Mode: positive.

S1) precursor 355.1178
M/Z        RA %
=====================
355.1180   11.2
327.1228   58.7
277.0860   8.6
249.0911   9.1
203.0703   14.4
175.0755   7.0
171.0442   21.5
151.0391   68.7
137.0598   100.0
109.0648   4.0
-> Ion formula C20H19O6+; adduct and structure open. Estimated probability 1.00. tR 182 s.
Assigned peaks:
  109.0648 = C7H9O+
  137.0598 = C8H9O2+
  151.0391 = C8H7O3+
  171.0442 = C11H7O2+
  175.0755 = C11H11O2+
  203.0703 = C12H11O3+
  249.0911 = C17H13O2+
  277.0860 = C18H13O3+ loss of C2H6O3
  327.1228 = C19H19O5+ loss of CO
  355.1180 = C20H19O6+ (precursor)

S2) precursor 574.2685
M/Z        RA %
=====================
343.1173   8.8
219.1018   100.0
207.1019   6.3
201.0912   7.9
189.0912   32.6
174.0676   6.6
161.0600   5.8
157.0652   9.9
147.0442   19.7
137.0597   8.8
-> No confident match or formula. tR 183 s.

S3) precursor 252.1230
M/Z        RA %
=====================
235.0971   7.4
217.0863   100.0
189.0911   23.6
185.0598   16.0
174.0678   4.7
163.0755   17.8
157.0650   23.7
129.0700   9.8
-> Ion formula C13H18NO4+; adduct and structure open. Estimated probability 0.99. tR 183 s.
Assigned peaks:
  129.0700 = C10H9+
  157.0650 = C11H9O+ loss of C2H9NO3
  163.0755 = C10H11O2+ loss of C3H7NO2
  185.0598 = C12H9O2+ loss of CH9NO2
  189.0911 = C12H13O2+ loss of CH5NO2
  217.0863 = C13H13O3+ loss of H2O + NH3
  235.0971 = C13H15O4+ loss of NH3

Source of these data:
Source: Cucumis melo
Instrument: Q Exactive
Sample metadata: material: root; treatment: Bacillus FZB42
Study: bacterized plants
